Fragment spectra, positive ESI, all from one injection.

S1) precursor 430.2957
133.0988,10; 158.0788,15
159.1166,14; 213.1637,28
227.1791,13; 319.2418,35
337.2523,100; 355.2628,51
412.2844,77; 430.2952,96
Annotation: Ion formula C26H40NO4+; adduct and structure open. Class: Steroids and steroid derivatives. Estimated probability 1.00. Observed at 6.1 min.
Fragment ions: m/z 430.2952 C26H40NO4+ (precursor); m/z 412.2844 C26H38NO3+ loss of H2O; m/z 355.2628 C24H35O2+ loss of C2H5NO2; m/z 337.2523 C24H33O+ loss of C2H7NO3; m/z 319.2418 C24H31+; m/z 227.1791 C17H23+; m/z 213.1637 C16H21+; m/z 159.1166 C12H15+

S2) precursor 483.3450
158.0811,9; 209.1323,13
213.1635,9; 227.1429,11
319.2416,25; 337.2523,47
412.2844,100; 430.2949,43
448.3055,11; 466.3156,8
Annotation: Formula C26H43NO6, ion [M+NH4]+. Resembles glycocholic acid (CC(CCC(=O)NCC(=O)O)C1CCC2C3C(O)CC4CC(O)CCC4(C)C3CC(O)C12C) but not peak for peak; possibly an isomer. Observed at 5.5 min.
Fragment ions: m/z 430.2949 C26H40NO4+ loss of 2 H2O + NH3; m/z 412.2844 C26H38NO3+ loss of H9NO3; m/z 337.2523 C24H33O+; m/z 319.2416 C24H31+; m/z 227.1429 C16H19O+; m/z 213.1635 C16H21+; m/z 209.1323 C16H17+; m/z 158.0811 C7H12NO3+

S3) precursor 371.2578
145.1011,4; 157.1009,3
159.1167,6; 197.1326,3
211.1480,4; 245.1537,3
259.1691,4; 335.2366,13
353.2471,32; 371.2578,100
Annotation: Ion formula C24H35O3+; adduct and structure open. Class: Steroids and steroid derivatives. Possibly formed in the source. Estimated probability 1.00. Observed at 6.0 min.
Fragment ions: m/z 371.2578 C24H35O3+ (precursor); m/z 353.2471 C24H33O2+ loss of H2O; m/z 335.2366 C24H31O+ loss of 2 H2O; m/z 259.1691 C17H23O2+; m/z 245.1537 C16H21O2+; m/z 211.1480 C16H19+; m/z 197.1326 C15H17+; m/z 159.1167 C12H15+; m/z 157.1009 C12H13+; m/z 145.1011 C11H13+

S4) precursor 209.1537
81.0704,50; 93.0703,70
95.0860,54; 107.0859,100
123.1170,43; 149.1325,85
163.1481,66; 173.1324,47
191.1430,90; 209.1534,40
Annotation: Ion formula C13H21O2+; adduct and structure open. Estimated probability 1.00. Observed at 5.8 min.
Fragment ions: m/z 209.1534 C13H21O2+ (precursor); m/z 191.1430 C13H19O+ loss of H2O; m/z 173.1324 C13H17+ loss of 2 H2O; m/z 163.1481 C12H19+ loss of CH2O2; m/z 149.1325 C11H17+ loss of C2H4O2; m/z 123.1170 C9H15+ loss of C4H6O2; m/z 107.0859 C8H11+; m/z 95.0860 C7H11+; m/z 93.0703 C7H9+; m/z 81.0704 C6H9+

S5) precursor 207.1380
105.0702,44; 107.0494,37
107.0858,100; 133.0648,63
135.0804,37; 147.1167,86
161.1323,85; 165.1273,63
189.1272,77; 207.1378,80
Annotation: Ion formula C13H19O2+; adduct and structure open. Estimated probability 1.00. Observed at 5.5 min.
Fragment ions: m/z 207.1378 C13H19O2+ (precursor); m/z 189.1272 C13H17O+ loss of H2O; m/z 165.1273 C11H17O+ loss of C2H2O; m/z 161.1323 C12H17+ loss of CH2O2; m/z 147.1167 C11H15+ loss of C2H4O2; m/z 135.0804 C9H11O+ loss of C4H8O; m/z 133.0648 C9H9O+ loss of C4H10O; m/z 107.0858 C8H11+; m/z 107.0494 C7H7O+; m/z 105.0702 C8H9+

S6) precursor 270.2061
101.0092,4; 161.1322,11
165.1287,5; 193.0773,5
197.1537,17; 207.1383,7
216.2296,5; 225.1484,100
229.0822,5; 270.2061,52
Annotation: Ion formula C15H28NO3+; adduct and structure open. Estimated probability 0.99. Observed at 5.5 min.
Fragment ions: m/z 270.2061 C15H28NO3+ (precursor); m/z 225.1484 C13H21O3+ loss of C2H7N; m/z 207.1383 C13H19O2+ loss of C2H9NO; m/z 197.1537 C12H21O2+ loss of C3H7NO; m/z 161.1322 C12H17+

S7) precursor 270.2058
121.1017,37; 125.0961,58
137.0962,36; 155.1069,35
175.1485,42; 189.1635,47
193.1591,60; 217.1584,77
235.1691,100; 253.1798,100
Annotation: C15H28NO3+; most likely C15H24O3 as [M+NH4]+. No structure assigned. Estimated probability 0.93. Observed at 6.1 min.
Fragment ions: m/z 253.1798 C15H25O3+ loss of NH3; m/z 235.1691 C15H23O2+ loss of H2O + NH3; m/z 217.1584 C15H21O+ loss of 2 H2O + NH3; m/z 193.1591 C13H21O+ loss of C2H7NO2; m/z 189.1635 C14H21+ loss of CH7NO3; m/z 175.1485 C13H19+ loss of C2H9NO3; m/z 155.1069 C9H15O2+; m/z 137.0962 C9H13O+; m/z 125.0961 C8H13O+; m/z 121.1017 C9H13+

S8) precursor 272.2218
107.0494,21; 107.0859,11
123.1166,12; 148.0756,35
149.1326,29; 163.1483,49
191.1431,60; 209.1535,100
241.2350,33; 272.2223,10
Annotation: C15H30NO3+; most likely C15H26O3 as [M+NH4]+. No structure assigned. Estimated probability 0.95. Observed at 5.3 min.
Fragment ions: m/z 272.2223 C15H30NO3+ (precursor); m/z 209.1535 C13H21O2+ loss of C2H9NO; m/z 191.1431 C13H19O+ loss of C2H11NO2; m/z 163.1483 C12H19+; m/z 149.1326 C11H17+; m/z 123.1166 C9H15+; m/z 107.0859 C8H11+; m/z 107.0494 C7H7O+

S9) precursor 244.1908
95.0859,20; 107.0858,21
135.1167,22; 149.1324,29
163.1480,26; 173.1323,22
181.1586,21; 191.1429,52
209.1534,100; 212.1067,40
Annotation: C13H26NO3+; most likely C13H22O3 as [M+NH4]+. No structure assigned. Estimated probability 0.95. Observed at 5.9 min.
Fragment ions: m/z 209.1534 C13H21O2+ loss of H2O + NH3; m/z 191.1429 C13H19O+ loss of 2 H2O + NH3; m/z 181.1586 C12H21O+ loss of CH5NO2; m/z 173.1323 C13H17+ loss of H9NO3; m/z 163.1480 C12H19+ loss of CH7NO3; m/z 149.1324 C11H17+ loss of C2H9NO3; m/z 135.1167 C10H15+; m/z 107.0858 C8H11+; m/z 95.0859 C7H11+

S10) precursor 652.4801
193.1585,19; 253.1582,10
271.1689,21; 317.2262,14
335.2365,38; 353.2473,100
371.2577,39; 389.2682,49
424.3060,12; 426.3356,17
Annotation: No annotation. Observed at 5.7 min.

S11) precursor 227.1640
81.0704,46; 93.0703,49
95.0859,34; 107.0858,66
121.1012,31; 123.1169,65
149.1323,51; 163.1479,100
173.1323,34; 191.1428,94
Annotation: Ion formula C13H23O3+; adduct and structure open. Estimated probability 1.00. Observed at 5.4 min.
Fragment ions: m/z 191.1428 C13H19O+ loss of 2 H2O; m/z 173.1323 C13H17+ loss of 3 H2O; m/z 163.1479 C12H19+ loss of CH2O2 + H2O; m/z 149.1323 C11H17+ loss of C2H6O3; m/z 123.1169 C9H15+; m/z 121.1012 C9H13+; m/z 107.0858 C8H11+; m/z 95.0859 C7H11+; m/z 93.0703 C7H9+; m/z 81.0704 C6H9+

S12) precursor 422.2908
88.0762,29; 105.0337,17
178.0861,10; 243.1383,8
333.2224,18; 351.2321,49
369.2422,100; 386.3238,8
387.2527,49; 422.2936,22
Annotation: Ion formula C24H40NO5+; adduct and structure open. Estimated probability 1.00. Observed at 5.9 min.
Fragment ions: m/z 422.2936 C24H40NO5+ (precursor); m/z 387.2527 C24H35O4+ loss of H2O + NH3; m/z 369.2422 C24H33O3+ loss of 2 H2O + NH3; m/z 351.2321 C24H31O2+ loss of H9NO3; m/z 333.2224 C24H29O+ loss of H11NO4; m/z 178.0861 C10H12NO2+; m/z 105.0337 C7H5O+

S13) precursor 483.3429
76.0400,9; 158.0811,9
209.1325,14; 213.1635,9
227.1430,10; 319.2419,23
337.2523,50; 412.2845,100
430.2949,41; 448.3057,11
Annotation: [M+NH4]+ of C26H43NO6. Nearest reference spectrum glycocholic acid, CC(CCC(=O)NCC(=O)O)C1CCC2C3C(O)CC4CC(O)CCC4(C)C3CC(O)C12C; the fit is partial, so an isomer is as likely. Observed at 5.5 min.
Fragment ions: m/z 430.2949 C26H40NO4+ loss of 2 H2O + NH3; m/z 412.2845 C26H38NO3+ loss of H9NO3; m/z 337.2523 C24H33O+; m/z 319.2419 C24H31+; m/z 227.1430 C16H19O+; m/z 213.1635 C16H21+; m/z 209.1325 C16H17+; m/z 158.0811 C7H12NO3+; m/z 76.0400 C2H6NO2+

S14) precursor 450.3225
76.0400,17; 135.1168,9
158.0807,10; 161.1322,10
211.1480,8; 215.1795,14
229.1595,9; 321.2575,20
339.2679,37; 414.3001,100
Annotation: [M+H]+ of C26H43NO5: Glycoursodeoxycholic acid, CC(CCC(=O)NCC(=O)O)C1CCC2C3C(O)CC4CC(O)CCC4(C)C3CCC12C, or an isomer much like it. Estimated probability 0.97. Observed at 5.8 min.
Fragment ions: m/z 414.3001 C26H40NO3+ loss of 2 H2O; m/z 339.2679 C24H35O+; m/z 321.2575 C24H33+; m/z 229.1595 C16H21O+; m/z 215.1795 C16H23+; m/z 211.1480 C16H19+; m/z 161.1322 C12H17+; m/z 158.0807 C7H12NO3+; m/z 135.1168 C10H15+; m/z 76.0400 C2H6NO2+
Ranked candidates for C26H43NO5 [M+H]+: glycodeoxycholic acid, CC(CCC(=O)NCC(=O)O)C1CCC2C3CCC4CC(O)CCC4(C)C3CC(O)C12C, p=30%; Glycoursodeoxycholic acid, CC(CCC(=O)NCC(=O)O)C1CCC2C3C(O)CC4CC(O)CCC4(C)C3CCC12C, p=11%; none of these, p=59%

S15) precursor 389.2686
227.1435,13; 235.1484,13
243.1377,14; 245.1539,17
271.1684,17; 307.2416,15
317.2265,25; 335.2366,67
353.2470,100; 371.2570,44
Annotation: Ion formula C24H37O4+; adduct and structure open. Estimated probability 1.00. Observed at 5.7 min.
Fragment ions: m/z 371.2570 C24H35O3+ loss of H2O; m/z 353.2470 C24H33O2+ loss of 2 H2O; m/z 335.2366 C24H31O+ loss of 3 H2O; m/z 317.2265 C24H29+ loss of H8O4; m/z 307.2416 C23H31+ loss of CH6O4; m/z 271.1684 C18H23O2+; m/z 245.1539 C16H21O2+; m/z 243.1377 C16H19O2+; m/z 227.1435 C16H19O+

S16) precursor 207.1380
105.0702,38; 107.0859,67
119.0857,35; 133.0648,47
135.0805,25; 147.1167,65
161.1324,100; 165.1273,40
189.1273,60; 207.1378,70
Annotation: Ion formula C13H19O2+; adduct and structure open. Estimated probability 1.00. Observed at 5.6 min.
Fragment ions: m/z 207.1378 C13H19O2+ (precursor); m/z 189.1273 C13H17O+ loss of H2O; m/z 165.1273 C11H17O+ loss of C2H2O; m/z 161.1324 C12H17+ loss of CH2O2; m/z 147.1167 C11H15+ loss of C2H4O2; m/z 135.0805 C9H11O+ loss of C4H8O; m/z 133.0648 C9H9O+ loss of C4H10O; m/z 119.0857 C9H11+ loss of C4H8O2; m/z 107.0859 C8H11+; m/z 105.0702 C8H9+

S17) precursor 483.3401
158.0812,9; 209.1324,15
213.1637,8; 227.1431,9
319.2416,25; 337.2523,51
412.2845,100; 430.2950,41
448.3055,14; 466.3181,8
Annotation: Formula C26H43NO6, ion [M+NH4]+. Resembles glycocholic acid (CC(CCC(=O)NCC(=O)O)C1CCC2C3C(O)CC4CC(O)CCC4(C)C3CC(O)C12C) but not peak for peak; possibly an isomer. Observed at 5.5 min.
Fragment ions: m/z 430.2950 C26H40NO4+ loss of 2 H2O + NH3; m/z 412.2845 C26H38NO3+ loss of H9NO3; m/z 337.2523 C24H33O+; m/z 319.2416 C24H31+; m/z 227.1431 C16H19O+; m/z 213.1637 C16H21+; m/z 209.1324 C16H17+; m/z 158.0812 C7H12NO3+

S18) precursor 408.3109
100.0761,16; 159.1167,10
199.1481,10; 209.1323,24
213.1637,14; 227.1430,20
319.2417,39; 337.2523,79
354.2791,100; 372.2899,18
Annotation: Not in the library, but it fragments like glycocholic acid (CC(CCC(=O)NCC(=O)O)C1CCC2C3C(O)CC4CC(O)CCC4(C)C3CC(O)C12C) offset by -58.0055 = -C2H2O2. Formula C24H41NO4, [M+H]+. The formula is firmer than the structure. Observed at 5.5 min.
Fragment ions: m/z 372.2899 C24H38NO2+ loss of 2 H2O; m/z 354.2791 C24H36NO+ loss of 3 H2O; m/z 337.2523 C24H33O+ loss of H9NO3; m/z 319.2417 C24H31+ loss of H11NO4; m/z 213.1637 C16H21+; m/z 209.1323 C16H17+; m/z 199.1481 C15H19+; m/z 159.1167 C12H15+; m/z 100.0761 C5H10NO+

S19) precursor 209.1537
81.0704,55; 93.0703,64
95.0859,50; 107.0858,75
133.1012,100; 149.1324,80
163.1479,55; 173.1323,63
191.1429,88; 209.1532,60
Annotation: Ion formula C13H21O2+; adduct and structure open. Estimated probability 1.00. Observed at 5.9 min.
Fragment ions: m/z 209.1532 C13H21O2+ (precursor); m/z 191.1429 C13H19O+ loss of H2O; m/z 173.1323 C13H17+ loss of 2 H2O; m/z 163.1479 C12H19+ loss of CH2O2; m/z 149.1324 C11H17+ loss of C2H4O2; m/z 133.1012 C10H13+ loss of C3H8O2; m/z 107.0858 C8H11+; m/z 95.0859 C7H11+; m/z 93.0703 C7H9+; m/z 81.0704 C6H9+

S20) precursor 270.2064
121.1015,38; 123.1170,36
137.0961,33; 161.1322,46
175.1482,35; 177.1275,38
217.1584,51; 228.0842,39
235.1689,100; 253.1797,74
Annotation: C15H28NO3+; most likely C15H24O3 as [M+NH4]+. No structure assigned. Estimated probability 0.94. Observed at 6.2 min.
Fragment ions: m/z 253.1797 C15H25O3+ loss of NH3; m/z 235.1689 C15H23O2+ loss of H2O + NH3; m/z 217.1584 C15H21O+ loss of 2 H2O + NH3; m/z 177.1275 C12H17O+ loss of C3H11NO2; m/z 175.1482 C13H19+ loss of C2H9NO3; m/z 161.1322 C12H17+; m/z 137.0961 C9H13O+; m/z 123.1170 C9H15+; m/z 121.1015 C9H13+

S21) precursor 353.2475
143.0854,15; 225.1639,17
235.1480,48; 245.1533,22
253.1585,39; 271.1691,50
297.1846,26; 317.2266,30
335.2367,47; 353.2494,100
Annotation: Ion formula C24H33O2+; adduct and structure open. Estimated probability 0.99. Observed at 5.7 min.
Fragment ions: m/z 353.2494 C24H33O2+ (precursor); m/z 335.2367 C24H31O+ loss of H2O; m/z 317.2266 C24H29+ loss of 2 H2O; m/z 297.1846 C20H25O2+ loss of C4H8; m/z 271.1691 C18H23O2+ loss of C6H10; m/z 253.1585 C18H21O+; m/z 245.1533 C16H21O2+; m/z 235.1480 C18H19+; m/z 225.1639 C17H21+; m/z 143.0854 C11H11+

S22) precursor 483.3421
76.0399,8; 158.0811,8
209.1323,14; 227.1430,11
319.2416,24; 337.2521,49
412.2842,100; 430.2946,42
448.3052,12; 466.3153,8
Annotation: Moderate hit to glycocholic acid, CC(CCC(=O)NCC(=O)O)C1CCC2C3C(O)CC4CC(O)CCC4(C)C3CC(O)C12C; C26H43NO6 as [M+NH4]+. The formula is firmer than the structure. Observed at 5.5 min.
Fragment ions: m/z 430.2946 C26H40NO4+ loss of 2 H2O + NH3; m/z 412.2842 C26H38NO3+ loss of H9NO3; m/z 337.2521 C24H33O+; m/z 319.2416 C24H31+; m/z 227.1430 C16H19O+; m/z 209.1323 C16H17+; m/z 158.0811 C7H12NO3+; m/z 76.0399 C2H6NO2+

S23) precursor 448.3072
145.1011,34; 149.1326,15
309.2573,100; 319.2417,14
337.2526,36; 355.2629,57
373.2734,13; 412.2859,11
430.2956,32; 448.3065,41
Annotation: Ion formula C26H42NO5+; adduct and structure open. Estimated probability 1.00. Observed at 5.8 min.
Fragment ions: m/z 448.3065 C26H42NO5+ (precursor); m/z 430.2956 C26H40NO4+ loss of H2O; m/z 412.2859 C26H38NO3+ loss of 2 H2O; m/z 373.2734 C24H37O3+ loss of C2H5NO2; m/z 355.2629 C24H35O2+ loss of C2H7NO3; m/z 337.2526 C24H33O+; m/z 319.2417 C24H31+; m/z 309.2573 C23H33+; m/z 149.1326 C11H17+; m/z 145.1011 C11H13+

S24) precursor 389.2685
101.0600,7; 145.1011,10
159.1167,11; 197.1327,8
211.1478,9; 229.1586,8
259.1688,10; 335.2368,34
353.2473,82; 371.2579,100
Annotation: Ion formula C24H37O4+; adduct and structure open. Estimated probability 1.00. Observed at 6.0 min.
Fragment ions: m/z 371.2579 C24H35O3+ loss of H2O; m/z 353.2473 C24H33O2+ loss of 2 H2O; m/z 335.2368 C24H31O+ loss of 3 H2O; m/z 259.1688 C17H23O2+; m/z 229.1586 C16H21O+; m/z 211.1478 C16H19+; m/z 197.1327 C15H17+; m/z 159.1167 C12H15+; m/z 145.1011 C11H13+; m/z 101.0600 C5H9O2+

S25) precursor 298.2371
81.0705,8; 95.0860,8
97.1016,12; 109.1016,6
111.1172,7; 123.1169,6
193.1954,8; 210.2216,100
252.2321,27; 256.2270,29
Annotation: C17H32NO3+; most likely C17H31NO3 as [M+H]+. No structure assigned. Estimated probability 0.96. Observed at 5.7 min.
Fragment ions: m/z 256.2270 C15H30NO2+ loss of C2H2O; m/z 252.2321 C16H30NO+ loss of CH2O2; m/z 210.2216 C14H28N+ loss of C3H4O3; m/z 193.1954 C14H25+; m/z 123.1169 C9H15+; m/z 111.1172 C8H15+; m/z 109.1016 C8H13+; m/z 97.1016 C7H13+; m/z 95.0860 C7H11+; m/z 81.0705 C6H9+

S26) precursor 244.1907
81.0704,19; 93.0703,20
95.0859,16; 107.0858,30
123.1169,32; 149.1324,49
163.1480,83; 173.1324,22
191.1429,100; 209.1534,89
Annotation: C13H26NO3+; most likely C13H22O3 as [M+NH4]+. No structure assigned. Estimated probability 0.98. Observed at 5.4 min.
Fragment ions: m/z 209.1534 C13H21O2+ loss of H2O + NH3; m/z 191.1429 C13H19O+ loss of 2 H2O + NH3; m/z 173.1324 C13H17+ loss of H9NO3; m/z 163.1480 C12H19+ loss of CH7NO3; m/z 149.1324 C11H17+ loss of C2H9NO3; m/z 123.1169 C9H15+; m/z 107.0858 C8H11+; m/z 95.0859 C7H11+; m/z 93.0703 C7H9+; m/z 81.0704 C6H9+

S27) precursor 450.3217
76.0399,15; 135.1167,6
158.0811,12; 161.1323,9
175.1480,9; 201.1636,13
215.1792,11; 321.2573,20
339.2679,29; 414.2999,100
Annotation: Level 2: Glycoursodeoxycholic acid | C26H43NO5 | [M+H]+ | CC(CCC(=O)NCC(=O)O)C1CCC2C3C(O)CC4CC(O)CCC4(C)C3CCC12C Alternative with the same formula: glycodeoxycholic acid (CC(CCC(=O)NCC(=O)O)C1CCC2C3CCC4CC(O)CCC4(C)C3CC(O)C12C). Observed at 6.1 min.
Fragment ions: m/z 414.2999 C26H40NO3+ loss of 2 H2O; m/z 339.2679 C24H35O+; m/z 321.2573 C24H33+; m/z 215.1792 C16H23+; m/z 201.1636 C15H21+; m/z 175.1480 C13H19+; m/z 161.1323 C12H17+; m/z 158.0811 C7H12NO3+; m/z 135.1167 C10H15+; m/z 76.0399 C2H6NO2+

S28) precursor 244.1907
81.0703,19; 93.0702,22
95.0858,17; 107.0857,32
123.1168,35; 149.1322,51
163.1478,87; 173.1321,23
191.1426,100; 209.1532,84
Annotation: C13H26NO3+; most likely C13H22O3 as [M+NH4]+. No structure assigned. Estimated probability 0.98. Observed at 5.3 min.
Fragment ions: m/z 209.1532 C13H21O2+ loss of H2O + NH3; m/z 191.1426 C13H19O+ loss of 2 H2O + NH3; m/z 173.1321 C13H17+ loss of H9NO3; m/z 163.1478 C12H19+ loss of CH7NO3; m/z 149.1322 C11H17+ loss of C2H9NO3; m/z 123.1168 C9H15+; m/z 107.0857 C8H11+; m/z 95.0858 C7H11+; m/z 93.0702 C7H9+; m/z 81.0703 C6H9+

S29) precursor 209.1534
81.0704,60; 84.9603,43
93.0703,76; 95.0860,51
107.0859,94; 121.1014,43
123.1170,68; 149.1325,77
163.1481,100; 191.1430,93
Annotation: Ion formula C13H21O2+; adduct and structure open. Estimated probability 1.00. Observed at 6.1 min.
Fragment ions: m/z 191.1430 C13H19O+ loss of H2O; m/z 163.1481 C12H19+ loss of CH2O2; m/z 149.1325 C11H17+ loss of C2H4O2; m/z 123.1170 C9H15+ loss of C4H6O2; m/z 121.1014 C9H13+ loss of C4H8O2; m/z 107.0859 C8H11+; m/z 95.0860 C7H11+; m/z 93.0703 C7H9+; m/z 81.0704 C6H9+

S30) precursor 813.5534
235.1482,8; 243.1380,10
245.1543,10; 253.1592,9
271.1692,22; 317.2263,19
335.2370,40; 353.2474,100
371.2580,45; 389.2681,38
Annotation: Ion formula C48H77O10+; adduct and structure open. Estimated probability 1.00. Observed at 5.6 min.
Fragment ions: m/z 389.2681 C24H37O4+; m/z 371.2580 C24H35O3+; m/z 353.2474 C24H33O2+; m/z 335.2370 C24H31O+; m/z 317.2263 C24H29+; m/z 271.1692 C18H23O2+; m/z 253.1592 C18H21O+; m/z 245.1543 C16H21O2+; m/z 243.1380 C16H19O2+; m/z 235.1482 C18H19+

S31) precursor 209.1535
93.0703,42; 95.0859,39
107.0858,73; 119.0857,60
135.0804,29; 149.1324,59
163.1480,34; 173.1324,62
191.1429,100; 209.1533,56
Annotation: Ion formula C13H21O2+; adduct and structure open. Estimated probability 1.00. Observed at 5.7 min.
Fragment ions: m/z 209.1533 C13H21O2+ (precursor); m/z 191.1429 C13H19O+ loss of H2O; m/z 173.1324 C13H17+ loss of 2 H2O; m/z 163.1480 C12H19+ loss of CH2O2; m/z 149.1324 C11H17+ loss of C2H4O2; m/z 135.0804 C9H11O+ loss of C4H10O; m/z 119.0857 C9H11+ loss of C4H10O2; m/z 107.0858 C8H11+; m/z 95.0859 C7H11+; m/z 93.0703 C7H9+

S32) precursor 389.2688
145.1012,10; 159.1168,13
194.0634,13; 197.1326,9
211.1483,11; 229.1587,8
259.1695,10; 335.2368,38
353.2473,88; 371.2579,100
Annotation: Ion formula C24H37O4+; adduct and structure open. Estimated probability 1.00. Observed at 5.9 min.
Fragment ions: m/z 371.2579 C24H35O3+ loss of H2O; m/z 353.2473 C24H33O2+ loss of 2 H2O; m/z 335.2368 C24H31O+ loss of 3 H2O; m/z 259.1695 C17H23O2+; m/z 229.1587 C16H21O+; m/z 211.1483 C16H19+; m/z 197.1326 C15H17+; m/z 159.1168 C12H15+; m/z 145.1012 C11H13+

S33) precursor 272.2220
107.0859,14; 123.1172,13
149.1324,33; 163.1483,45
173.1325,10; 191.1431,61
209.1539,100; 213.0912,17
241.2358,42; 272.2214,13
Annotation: C15H30NO3+; most likely C15H26O3 as [M+NH4]+. No structure assigned. Estimated probability 0.95. Observed at 5.4 min.
Fragment ions: m/z 272.2214 C15H30NO3+ (precursor); m/z 209.1539 C13H21O2+ loss of C2H9NO; m/z 191.1431 C13H19O+ loss of C2H11NO2; m/z 173.1325 C13H17+ loss of C2H13NO3; m/z 163.1483 C12H19+; m/z 149.1324 C11H17+; m/z 123.1172 C9H15+; m/z 107.0859 C8H11+

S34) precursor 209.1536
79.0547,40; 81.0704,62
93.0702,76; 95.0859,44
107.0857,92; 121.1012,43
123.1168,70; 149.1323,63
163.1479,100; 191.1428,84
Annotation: Ion formula C13H21O2+; adduct and structure open. Estimated probability 1.00. Observed at 5.4 min.
Fragment ions: m/z 191.1428 C13H19O+ loss of H2O; m/z 163.1479 C12H19+ loss of CH2O2; m/z 149.1323 C11H17+ loss of C2H4O2; m/z 123.1168 C9H15+ loss of C4H6O2; m/z 121.1012 C9H13+ loss of C4H8O2; m/z 107.0857 C8H11+; m/z 95.0859 C7H11+; m/z 93.0702 C7H9+; m/z 81.0704 C6H9+; m/z 79.0547 C6H7+

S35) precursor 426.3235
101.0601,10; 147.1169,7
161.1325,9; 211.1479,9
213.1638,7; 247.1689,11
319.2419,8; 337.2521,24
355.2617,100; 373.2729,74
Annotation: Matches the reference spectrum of cholic acid. Formula C24H40O5, ion [M+NH4]+, structure CC(CCC(=O)O)C1CCC2C3C(O)CC4CC(O)CCC4(C)C3CC(O)C12C. Observed at 5.5 min.
Fragment ions: m/z 373.2729 C24H37O3+ loss of 2 H2O + NH3; m/z 355.2617 C24H35O2+ loss of H9NO3; m/z 337.2521 C24H33O+ loss of H11NO4; m/z 213.1638 C16H21+; m/z 211.1479 C16H19+; m/z 161.1325 C12H17+; m/z 147.1169 C11H15+; m/z 101.0601 C5H9O2+

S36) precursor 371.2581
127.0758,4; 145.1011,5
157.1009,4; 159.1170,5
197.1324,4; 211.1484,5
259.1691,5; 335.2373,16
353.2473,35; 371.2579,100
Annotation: Ion formula C24H35O3+; adduct and structure open. Estimated probability 1.00. Observed at 6.1 min.
Fragment ions: m/z 371.2579 C24H35O3+ (precursor); m/z 353.2473 C24H33O2+ loss of H2O; m/z 335.2373 C24H31O+ loss of 2 H2O; m/z 259.1691 C17H23O2+; m/z 211.1484 C16H19+; m/z 197.1324 C15H17+; m/z 159.1170 C12H15+; m/z 157.1009 C12H13+; m/z 145.1011 C11H13+; m/z 127.0758 C7H11O2+

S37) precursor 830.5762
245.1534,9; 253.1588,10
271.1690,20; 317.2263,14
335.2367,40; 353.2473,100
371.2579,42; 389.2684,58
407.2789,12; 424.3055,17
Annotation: Unassigned. Observed at 5.6 min.

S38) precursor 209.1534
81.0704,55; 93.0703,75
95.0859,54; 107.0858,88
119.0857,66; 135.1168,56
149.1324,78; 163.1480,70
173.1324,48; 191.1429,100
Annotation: Ion formula C13H21O2+; adduct and structure open. Estimated probability 1.00. Observed at 6.0 min.
Fragment ions: m/z 191.1429 C13H19O+ loss of H2O; m/z 173.1324 C13H17+ loss of 2 H2O; m/z 163.1480 C12H19+ loss of CH2O2; m/z 149.1324 C11H17+ loss of C2H4O2; m/z 135.1168 C10H15+ loss of C3H6O2; m/z 119.0857 C9H11+ loss of C4H10O2; m/z 107.0858 C8H11+; m/z 95.0859 C7H11+; m/z 93.0703 C7H9+; m/z 81.0704 C6H9+

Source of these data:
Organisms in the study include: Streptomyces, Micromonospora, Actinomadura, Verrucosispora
MS platform: Q Exactive
Sample: method: Q Exactive, C18, positive mode; strain: PTE-049; material: bacterial culture crude extract; extract: ethyl acetate; medium: medium A1; time: 7 days
Dataset: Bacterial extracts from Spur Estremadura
